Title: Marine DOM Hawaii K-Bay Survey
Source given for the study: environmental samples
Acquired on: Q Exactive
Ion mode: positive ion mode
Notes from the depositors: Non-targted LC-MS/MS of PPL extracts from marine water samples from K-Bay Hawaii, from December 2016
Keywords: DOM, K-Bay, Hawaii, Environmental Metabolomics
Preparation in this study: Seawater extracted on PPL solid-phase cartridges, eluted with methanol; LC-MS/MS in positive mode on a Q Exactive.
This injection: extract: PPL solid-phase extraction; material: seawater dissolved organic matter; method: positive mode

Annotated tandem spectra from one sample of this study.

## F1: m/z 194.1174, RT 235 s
strong (>30%): 135.044 [C8H7O2+ loss of C3H9N] 194.118 [C11H16NO2+ (precursor)]
medium (5-30%): 136.047 150.976 166.971
weak (<5%): 91.054 [C7H7+] 93.070 107.049 [C7H7O+ loss of C4H9NO] 121.065 [C8H9O+ loss of C3H7NO] 135.080 [C9H11O+ loss of C2H5NO] 149.060 149.096 [C10H13O+ loss of CH3NO] 150.091 153.091 156.987 168.987 184.982
Call: The ion is C11H16NO2+.

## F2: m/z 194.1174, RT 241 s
strong (>30%): 135.044 [C8H7O2+ loss of C3H9N] 194.117 [C11H16NO2+ (precursor)]
medium (5-30%): 136.048 150.976 166.971 184.982
weak (<5%): 107.049 [C7H7O+ loss of C4H9NO] 107.085 121.065 135.080 [C9H11O+ loss of C2H5NO] 149.060 [C9H9O2+ loss of C2H7N] 149.096 [C10H13O+ loss of CH3NO] 150.091 153.091 [C9H13O2+ loss of C2H3N] 156.987 168.987
Call: The ion is C11H16NO2+.

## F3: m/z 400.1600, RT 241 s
strong (>30%): 143.086 [C11H11+] 173.096 [C12H13O+] 189.091 [C12H13O2+] 215.107 [C14H15O2+] 227.106 [C15H15O2+] 231.102 [C14H15O3+] 245.117 [C15H17O3+] 273.110 277.107 [C15H17O5+] 291.123 [C16H19O5+] 301.106 [C17H17O5+ loss of CH9NO4] 301.143 319.117 [C17H19O6+ loss of CH7NO3] 319.154 323.114 [C16H19O7+ loss of C2H7NO2] 329.138 337.129 [C17H21O7+ loss of CH5NO2] 347.112 [C18H19O7+ loss of 2 H2O + NH3] 347.149 365.123 [C18H21O8+ loss of H2O + NH3] 365.164 383.132 [C18H23O9+ loss of NH3]
Call: The ion is C18H26NO9+.

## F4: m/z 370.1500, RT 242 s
strong (>30%): 124.087 173.096 [C12H13O+] 199.111 [C14H15O+] 201.091 [C13H13O2+] 215.107 [C14H15O2+] 217.123 [C14H17O2+] 219.102 [C13H15O3+] 243.102 [C15H15O3+] 261.113 [C15H17O4+] 271.096 [C16H15O4+ loss of CH9NO4] 289.107 [C16H17O5+ loss of CH7NO3] 289.144 307.118 [C16H19O6+ loss of CH5NO2] 317.102 [C17H17O6+ loss of 2 H2O + NH3] 317.135 335.113 [C17H19O7+ loss of H2O + NH3] 335.149 352.142 353.123 [C17H21O8+ loss of NH3] 353.165 370.152 [C17H24NO8+ (precursor)]
medium (5-30%): 271.133
Call: Likely formula C17H20O8 ([M+NH4]+, ion C17H24NO8+).

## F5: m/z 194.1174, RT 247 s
strong (>30%): 135.044 [C8H7O2+ loss of C3H9N] 194.118 [C11H16NO2+ (precursor)]
medium (5-30%): 136.048 150.976 166.971
weak (<5%): 93.070 107.049 [C7H7O+ loss of C4H9NO] 107.086 121.065 [C8H9O+ loss of C3H7NO] 135.080 [C9H11O+ loss of C2H5NO] 149.060 [C9H9O2+ loss of C2H7N] 149.096 [C10H13O+ loss of CH3NO] 156.987 177.091 184.982
Call: The ion is C11H16NO2+.

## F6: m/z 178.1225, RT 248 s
strong (>30%): 119.049 [C8H7O+ loss of C3H9N] 178.123 [C11H16NO+ (precursor)]
medium (5-30%): 91.054 [C7H7+ loss of C4H9NO] 120.053
weak (<5%): 88.021 105.070 125.003 133.065 133.101 [C10H13+ loss of CH3NO]
Call: The ion is C11H16NO+.

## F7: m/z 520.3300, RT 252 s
strong (>30%): 89.060 [C4H9O2+ (*CCOCCO)] 133.086 [C6H13O3+ (*CCOCCOCCO)]
medium (5-30%): 87.044 [C4H7O2+] 134.089 177.112 [C8H17O4+ (*CCOCCOCCOCCO)] 503.305 [C22H47O12+ loss of NH3]
weak (<5%): 90.063 95.049 447.346 485.145 503.156
Call: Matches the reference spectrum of undecaethylene glycol. Formula C22H46O12, ion [M+NH4]+, structure OCCOCCOCCOCCOCCOCCOCCOCCOCCOCCOCCO. A positional isomer or stereoisomer could give the same spectrum.

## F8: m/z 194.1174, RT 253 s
strong (>30%): 135.044 [C8H7O2+ loss of C3H9N] 194.118 [C11H16NO2+ (precursor)]
medium (5-30%): 136.047 150.976 166.971
weak (<5%): 93.070 107.049 [C7H7O+ loss of C4H9NO] 107.085 121.065 135.080 [C9H11O+ loss of C2H5NO] 149.060 149.096 [C10H13O+ loss of CH3NO] 156.987 168.987 177.091 184.982
Call: The ion is C11H16NO2+.

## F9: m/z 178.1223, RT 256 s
strong (>30%): 119.049 [C8H7O+ loss of C3H9N] 178.123 [C11H16NO+ (precursor)]
medium (5-30%): 91.054 [C7H7+ loss of C4H9NO] 120.053
weak (<5%): 125.002 133.101 [C10H13+ loss of CH3NO] 136.022 161.060 164.041
Call: The ion is C11H16NO+.

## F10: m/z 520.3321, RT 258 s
strong (>30%): 89.060 [C4H9O2+ (*CCOCCO)] 133.086 [C6H13O3+ (*CCOCCOCCO)]
medium (5-30%): 87.044 [C4H7O2+] 131.070 [C6H11O3+] 177.112 [C8H17O4+ (*CCOCCOCCOCCO)] 503.305 [C22H47O12+ loss of NH3]
weak (<5%): 134.089 221.138 [C10H21O5+ (*CCOCCOCCOCCOCCO)] 447.343
Call: undecaethylene glycol, C22H46O12, [M+NH4]+, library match (level 2). SMILES OCCOCCOCCOCCOCCOCCOCCOCCOCCOCCOCCO Regioisomers cannot be ruled out by MS2.

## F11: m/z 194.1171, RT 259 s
strong (>30%): 135.044 [C8H7O2+ loss of C3H9N] 194.117 [C11H16NO2+ (precursor)]
medium (5-30%): 135.080 [C9H11O+ loss of C2H5NO] 150.976 166.971
weak (<5%): 93.070 107.049 [C7H7O+ loss of C4H9NO] 107.086 [C8H11+ loss of C3H5NO2] 109.959 120.081 [C8H10N+ loss of C3H6O2] 121.065 [C8H9O+ loss of C3H7NO] 136.047 149.059 149.096 [C10H13O+ loss of CH3NO] 152.107 153.055 156.987 178.087 184.982
Call: The ion is C11H16NO2+.

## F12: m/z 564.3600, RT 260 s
strong (>30%): 89.060 [C4H9O2+] 133.086 [C6H13O3+]
medium (5-30%): 87.044 [C4H7O2+] 177.112 [C8H17O4+]
weak (<5%): 221.137
Call: Level 3: C24H50O13 | [M+NH4]+ | dodecaethylene glycol or isomer | OCCOCCOCCOCCOCCOCCOCCOCCOCCOCCOCCOCCO

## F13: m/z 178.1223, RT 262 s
strong (>30%): 119.049 [C8H7O+ loss of C3H9N] 178.123 [C11H16NO+ (precursor)]
medium (5-30%): 91.054 [C7H7+ loss of C4H9NO] 120.052
weak (<5%): 88.022 105.070 125.003 133.101 [C10H13+ loss of CH3NO] 164.040
Call: The ion is C11H16NO+.

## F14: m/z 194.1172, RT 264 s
strong (>30%): 135.044 [C8H7O2+ loss of C3H9N] 194.118 [C11H16NO2+ (precursor)]
medium (5-30%): 107.049 [C7H7O+ loss of C4H9NO] 136.048 149.096 [C10H13O+ loss of CH3NO] 150.976 166.971
weak (<5%): 107.085 121.065 135.080 [C9H11O+ loss of C2H5NO] 137.060 177.091 184.982
Call: The ion is C11H16NO2+.

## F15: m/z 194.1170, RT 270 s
strong (>30%): 135.044 [C8H7O2+ loss of C3H9N] 194.117 [C11H16NO2+ (precursor)]
medium (5-30%): 136.047 150.976 166.971
weak (<5%): 107.049 [C7H7O+ loss of C4H9NO] 107.085 109.959 121.065 135.080 [C9H11O+ loss of C2H5NO] 149.097 [C10H13O+ loss of CH3NO] 156.987 177.091 [C11H13O2+ loss of NH3] 184.982
Call: The ion is C11H16NO2+.

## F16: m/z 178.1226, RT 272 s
strong (>30%): 119.049 [C8H7O+ loss of C3H9N] 178.123 [C11H16NO+ (precursor)]
medium (5-30%): 91.054 [C7H7+ loss of C4H9NO] 120.053
weak (<5%): 88.022 105.070 106.992 125.003 133.101 [C10H13+ loss of CH3NO] 137.060 161.096
Call: The ion is C11H16NO+.

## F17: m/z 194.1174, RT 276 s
strong (>30%): 135.044 [C8H7O2+ loss of C3H9N] 194.118 [C11H16NO2+ (precursor)]
medium (5-30%): 107.049 [C7H7O+ loss of C4H9NO] 136.047 166.971
weak (<5%): 89.060 107.086 [C8H11+ loss of C3H5NO2] 121.065 121.101 135.081 [C9H11O+ loss of C2H5NO] 149.096 [C10H13O+ loss of CH3NO] 150.976 156.987 162.055 177.090 [C11H13O2+ loss of NH3] 184.982
Call: The ion is C11H16NO2+.

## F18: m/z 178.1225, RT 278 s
strong (>30%): 119.049 [C8H7O+ loss of C3H9N] 178.123 [C11H16NO+ (precursor)]
medium (5-30%): 91.054 [C7H7+ loss of C4H9NO] 120.053
weak (<5%): 88.022 105.070 125.003 133.101 [C10H13+ loss of CH3NO] 161.096 [C11H13O+ loss of NH3]
Call: The ion is C11H16NO+.

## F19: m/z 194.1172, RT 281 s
strong (>30%): 135.044 [C8H7O2+ loss of C3H9N] 194.117 [C11H16NO2+ (precursor)]
medium (5-30%): 136.047 166.971
weak (<5%): 91.054 93.070 107.049 [C7H7O+ loss of C4H9NO] 107.086 [C8H11+ loss of C3H5NO2] 121.101 135.080 [C9H11O+ loss of C2H5NO] 135.117 [C10H15+ loss of CHNO2] 149.060 149.096 [C10H13O+ loss of CH3NO] 150.976 153.091 177.090 184.983
Call: The ion is C11H16NO2+.

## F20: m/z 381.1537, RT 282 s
strong (>30%): 301.142 [C18H21O4+ loss of CH4O4] 317.138 [C18H21O5+ loss of CH2O2 + H2O] 345.133 [C19H21O6+ loss of 2 H2O] 347.149 363.145 [C19H23O7+ loss of H2O] 365.163 381.153 [C19H25O8+ (precursor)]
medium (5-30%): 161.097 [C11H13O+] 199.112 [C14H15O+] 215.107 [C14H15O2+] 229.122 [C15H17O2+] 255.137 [C17H19O2+] 271.132 [C17H19O3+] 275.128 [C16H19O4+] 289.144 [C17H21O4+ loss of C2H4O4] 318.138 319.118 [C17H19O6+ loss of C2H6O2] 319.154 [C18H23O5+ loss of CH2O3] 329.138 347.111 [C18H19O7+ loss of CH6O] 364.135 365.120
Call: The ion is C19H25O8+. This ion alone may not settle the call.
